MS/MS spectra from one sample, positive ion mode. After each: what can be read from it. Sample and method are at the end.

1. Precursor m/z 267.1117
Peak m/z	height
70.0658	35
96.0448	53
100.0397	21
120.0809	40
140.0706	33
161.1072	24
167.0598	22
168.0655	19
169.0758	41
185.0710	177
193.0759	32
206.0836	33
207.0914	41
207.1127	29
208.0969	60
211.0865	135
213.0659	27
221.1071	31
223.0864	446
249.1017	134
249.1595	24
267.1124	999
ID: Ion C16H15N2O2+, likely [M+H]+ of C16H14N2O2; structure open. Retention 491 s.
Peaks: 267.1124 C16H15N2O2+ (precursor) | 249.1017 C16H13N2O+ | 223.0864 C14H11N2O+ | 221.1071 C15H13N2+ | 213.0659 C12H9N2O2+ | 211.0865 C13H11N2O+ | 207.0914 C14H11N2+ | 193.0759 C13H9N2+ | 185.0710 C11H9N2O+ | 169.0758 C11H9N2+ | 167.0598 C11H7N2+ | 140.0706 C7H10NO2+ | 120.0809 C8H10N+ | 100.0397 C4H6NO2+ | 96.0448 C5H6NO+ | 70.0658 C4H8N+
Ranked candidates for C16H14N2O2 [M+H]+: O=CCCCC(=O)c1nccc2c1[nH]c1ccccc12 (in silico), p=0.11 | CC(=O)CCC(=O)c1nccc2c1[nH]c1ccccc12 (in silico), p=0.05 | other, p=0.84

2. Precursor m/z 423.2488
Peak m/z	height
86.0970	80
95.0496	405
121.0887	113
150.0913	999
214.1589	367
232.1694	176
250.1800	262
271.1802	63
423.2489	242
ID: Tentative composition C22H35N2O6+. Retention 492 s.
Peaks: 423.2489 C22H35N2O6+ (precursor) | 271.1802 C17H23N2O+ | 250.1800 C15H24NO2+ | 232.1694 C15H22NO+ | 214.1589 C15H20N+ | 150.0913 C9H12NO+ | 121.0887 C8H11N+• | 95.0496 C6H7O+ | 86.0970 C5H12N+

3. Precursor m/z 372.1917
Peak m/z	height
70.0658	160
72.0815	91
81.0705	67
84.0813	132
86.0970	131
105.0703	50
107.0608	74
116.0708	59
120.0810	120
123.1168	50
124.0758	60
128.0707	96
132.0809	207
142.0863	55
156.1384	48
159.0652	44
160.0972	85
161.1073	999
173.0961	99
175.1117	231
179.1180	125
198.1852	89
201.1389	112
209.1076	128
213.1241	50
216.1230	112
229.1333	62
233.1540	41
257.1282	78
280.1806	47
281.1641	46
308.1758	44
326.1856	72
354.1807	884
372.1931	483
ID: Ion C20H26N3O4+, likely [M+H]+ of C20H25N3O4; structure open. Likely class: Carboxylic acids and derivatives. Retention 496 s.
Peaks: 372.1931 C20H26N3O4+ (precursor) | 354.1807 C20H24N3O3+ | 326.1856 C19H24N3O2+ | 308.1758 C19H22N3O+ | 280.1806 C18H22N3+ | 257.1282 C15H17N2O2+ | 233.1540 C15H21O2+ | 229.1333 C14H17N2O+ | 216.1230 C10H18NO4+ | 213.1241 C10H17N2O3+ | 209.1076 C14H13N2+ | 201.1389 C13H17N2+ | 179.1180 C10H15N2O+ | 175.1117 C12H15O+ | 173.0961 C12H13O+ | 161.1073 C10H13N2+ | 160.0972 C7H14NO3+ | 159.0652 C7H11O4+ | 156.1384 C9H18NO+ | 142.0863 C7H12NO2+ | 132.0809 C9H10N+ | 128.0707 C6H10NO2+ | 124.0758 C7H10NO+ | 123.1168 C9H15+ | 120.0810 C8H10N+ | 116.0708 C5H10NO2+ | 107.0608 C6H7N2+ | 105.0703 C8H9+ | 86.0970 C5H12N+ | 84.0813 C5H10N+ | 81.0705 C6H9+ | 72.0815 C4H10N+ | 70.0658 C4H8N+

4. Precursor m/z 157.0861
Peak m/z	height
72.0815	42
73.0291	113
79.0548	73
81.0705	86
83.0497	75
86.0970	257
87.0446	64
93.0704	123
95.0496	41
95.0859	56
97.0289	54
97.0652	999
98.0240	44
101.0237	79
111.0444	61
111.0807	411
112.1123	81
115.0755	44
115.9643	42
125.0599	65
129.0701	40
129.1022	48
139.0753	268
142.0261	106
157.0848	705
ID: Formula only (level 4): ion C8H13O3+; adduct uncertain. Retention 496 s.
Peaks: 157.0848 C8H13O3+ (precursor) | 139.0753 C8H11O2+ | 125.0599 C7H9O2+ | 115.0755 C6H11O2+ | 111.0807 C7H11O+ | 111.0444 C6H7O2+ | 101.0237 C4H5O3+ | 97.0652 C6H9O+ | 97.0289 C5H5O2+ | 95.0859 C7H11+ | 95.0496 C6H7O+ | 93.0704 C7H9+ | 87.0446 C4H7O2+ | 83.0497 C5H7O+ | 81.0705 C6H9+ | 79.0548 C6H7+ | 73.0291 C3H5O2+

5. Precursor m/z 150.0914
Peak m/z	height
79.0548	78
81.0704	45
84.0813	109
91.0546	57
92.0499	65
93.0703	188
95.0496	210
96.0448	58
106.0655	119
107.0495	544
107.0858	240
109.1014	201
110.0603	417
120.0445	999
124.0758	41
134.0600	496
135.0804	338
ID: The ion is C9H12NO+. Retention 498 s.
Peaks: 134.0600 C8H8NO+ | 124.0758 C7H10NO+ | 120.0445 C7H6NO+ | 110.0603 C6H8NO+ | 107.0858 C8H11+ | 107.0495 C7H7O+ | 106.0655 C7H8N+ | 96.0448 C5H6NO+ | 95.0496 C6H7O+ | 93.0703 C7H9+ | 92.0499 C6H6N+ | 91.0546 C7H7+ | 84.0813 C5H10N+ | 81.0704 C6H9+ | 79.0548 C6H7+
Ranked candidates for C9H13NO2 [M+H-H2O]+: Deoxyepinephrine, CNCCc1ccc(O)c(O)c1, p=0.12 | other, p=0.88

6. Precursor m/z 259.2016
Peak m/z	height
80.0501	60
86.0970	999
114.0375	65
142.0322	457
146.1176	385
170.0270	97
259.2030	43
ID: Ion C13H27N2O3+, likely [M+H]+ of C13H26N2O3; structure open. Likely class: Carboxylic acids and derivatives. Retention 498 s.
Peaks: 259.2030 C13H27N2O3+ (precursor) | 146.1176 C7H16NO2+ | 86.0970 C5H12N+ | 80.0501 C5H6N+

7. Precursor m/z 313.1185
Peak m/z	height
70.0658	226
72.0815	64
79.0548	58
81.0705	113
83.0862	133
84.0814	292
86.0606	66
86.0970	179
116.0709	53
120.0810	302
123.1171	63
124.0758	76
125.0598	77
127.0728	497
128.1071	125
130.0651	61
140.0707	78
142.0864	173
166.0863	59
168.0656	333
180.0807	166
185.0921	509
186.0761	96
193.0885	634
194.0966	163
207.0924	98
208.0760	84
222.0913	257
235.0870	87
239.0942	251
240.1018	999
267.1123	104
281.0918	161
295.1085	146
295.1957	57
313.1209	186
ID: Ion C17H17N2O4+, likely [M+H]+ of C17H16N2O4; structure open. Retention 501 s.
Peaks: 313.1209 C17H17N2O4+ (precursor) | 295.1085 C17H15N2O3+ | 281.0918 C16H13N2O3+ | 267.1123 C16H15N2O2+ | 240.1018 C15H14NO2+ | 239.0942 C15H13NO2+• | 235.0870 C15H11N2O+ | 222.0913 C15H12NO+ | 208.0760 C14H10NO+ | 207.0924 C14H11N2+ | 194.0966 C14H12N+ | 193.0885 C14H11N+• | 186.0761 C8H12NO4+ | 180.0807 C13H10N+ | 168.0656 C8H10NO3+ | 166.0863 C9H12NO2+ | 142.0864 C7H12NO2+ | 140.0707 C7H10NO2+ | 130.0651 C9H8N+ | 125.0598 C7H9O2+ | 124.0758 C7H10NO+ | 120.0810 C8H10N+ | 116.0709 C5H10NO2+ | 86.0606 C4H8NO+ | 84.0814 C5H10N+ | 83.0862 C6H11+ | 81.0705 C6H9+ | 79.0548 C6H7+ | 72.0815 C4H10N+ | 70.0658 C4H8N+

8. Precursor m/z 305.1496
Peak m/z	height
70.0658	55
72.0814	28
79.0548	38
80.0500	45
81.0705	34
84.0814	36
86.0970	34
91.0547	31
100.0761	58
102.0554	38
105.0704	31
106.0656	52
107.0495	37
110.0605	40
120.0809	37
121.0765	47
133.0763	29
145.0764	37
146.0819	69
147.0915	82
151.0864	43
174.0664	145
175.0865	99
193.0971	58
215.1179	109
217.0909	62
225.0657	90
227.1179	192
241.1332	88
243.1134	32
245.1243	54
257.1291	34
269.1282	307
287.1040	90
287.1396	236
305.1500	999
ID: Ion C16H21N2O4+, likely [M+H]+ of C16H20N2O4; structure open. Retention 503 s.
Peaks: 305.1500 C16H21N2O4+ (precursor) | 287.1396 C16H19N2O3+ | 269.1282 C16H17N2O2+ | 257.1291 C15H17N2O2+ | 243.1134 C14H15N2O2+ | 241.1332 C15H17N2O+ | 227.1179 C14H15N2O+ | 225.0657 C13H9N2O2+ | 215.1179 C13H15N2O+ | 193.0971 C10H13N2O2+ | 175.0865 C10H11N2O+ | 151.0864 C8H11N2O+ | 147.0915 C9H11N2+ | 146.0819 C6H12NO3+ | 145.0764 C9H9N2+ | 133.0763 C8H9N2+ | 121.0765 C7H9N2+ | 120.0809 C8H10N+ | 110.0605 C6H8NO+ | 107.0495 C7H7O+ | 106.0656 C7H8N+ | 105.0704 C8H9+ | 102.0554 C4H8NO2+ | 100.0761 C5H10NO+ | 91.0547 C7H7+ | 86.0970 C5H12N+ | 84.0814 C5H10N+ | 81.0705 C6H9+ | 80.0500 C5H6N+ | 79.0548 C6H7+ | 72.0814 C4H10N+ | 70.0658 C4H8N+
Ranked candidates for C16H20N2O4 [M+H]+: OCC1C(O)C(O)C(O)c2nc(CCc3ccccc3)cn21, p=0.14 | other, p=0.86

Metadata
Organism or sample type: Streptomyces scabies
Mass spectrometer: Q Exactive
Study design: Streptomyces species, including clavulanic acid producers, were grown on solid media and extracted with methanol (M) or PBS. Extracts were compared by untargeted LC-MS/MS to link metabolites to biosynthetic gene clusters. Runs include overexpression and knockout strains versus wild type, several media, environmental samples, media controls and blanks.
Extract: methanol
Genotype: knockout
Medium: MYM
Study: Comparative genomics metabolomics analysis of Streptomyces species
